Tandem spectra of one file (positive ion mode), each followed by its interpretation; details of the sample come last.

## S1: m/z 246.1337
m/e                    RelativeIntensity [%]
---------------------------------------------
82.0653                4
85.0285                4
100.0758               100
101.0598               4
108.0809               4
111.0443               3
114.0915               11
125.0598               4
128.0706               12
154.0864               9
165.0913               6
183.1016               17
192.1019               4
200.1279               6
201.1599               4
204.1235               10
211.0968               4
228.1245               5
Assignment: Likely formula C11H19NO5 ([M+H]+, ion C11H20NO5+). Retention 3.2 min.
Peak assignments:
- 82.0653 C5H8N+
- 100.0758 C5H10NO+
- 101.0598 C5H9O2+
- 114.0915 C6H12NO+
- 128.0706 C6H10NO2+
- 154.0864 C8H12NO2+
- 165.0913 C10H13O2+
- 183.1016 C10H15O3+
- 192.1019 C11H14NO2+
- 200.1279 C10H18NO3+
- 204.1235 C9H18NO4+

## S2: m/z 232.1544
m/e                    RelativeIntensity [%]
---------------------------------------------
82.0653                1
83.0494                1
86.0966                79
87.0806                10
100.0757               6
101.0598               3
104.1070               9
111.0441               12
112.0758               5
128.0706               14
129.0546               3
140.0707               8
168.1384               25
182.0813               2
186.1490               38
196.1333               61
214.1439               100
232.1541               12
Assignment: The ion is C11H22NO4+. Retention 3.1 min.
Peak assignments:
- 86.0966 C5H12N+
- 87.0806 C5H11O+
- 100.0757 C5H10NO+
- 104.1070 C5H14NO+
- 111.0441 C6H7O2+
- 112.0758 C6H10NO+
- 128.0706 C6H10NO2+
- 168.1384 C10H18NO+
- 186.1490 C10H20NO2+
- 196.1333 C11H18NO2+
- 214.1439 C11H20NO3+
- 232.1541 precursor

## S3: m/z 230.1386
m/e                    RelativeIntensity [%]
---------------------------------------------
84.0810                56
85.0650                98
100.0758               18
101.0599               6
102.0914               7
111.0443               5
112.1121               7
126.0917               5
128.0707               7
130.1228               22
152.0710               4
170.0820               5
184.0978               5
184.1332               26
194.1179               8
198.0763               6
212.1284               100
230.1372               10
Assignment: Likely formula C11H19NO4 ([M+H]+, ion C11H20NO4+). Retention 3.1 min.
Peak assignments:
- 84.0810 C5H10N+
- 85.0650 C5H9O+
- 100.0758 C5H10NO+
- 101.0599 C5H9O2+
- 102.0914 C5H12NO+
- 111.0443 C6H7O2+
- 112.1121 C7H14N+
- 126.0917 C7H12NO+
- 128.0707 C6H10NO2+
- 130.1228 C7H16NO+
- 152.0710 C8H10NO2+
- 170.0820 C8H12NO3+
- 184.0978 C9H14NO3+
- 184.1332 C10H18NO2+
- 194.1179 C11H16NO2+
- 212.1284 C11H18NO3+
- 230.1372 precursor

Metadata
Source given for the study: environmental samples
Instrument: Q Exactive
Sample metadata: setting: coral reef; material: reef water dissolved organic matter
Data set: Moorea2021 Diel PearlJam Recharge
Repository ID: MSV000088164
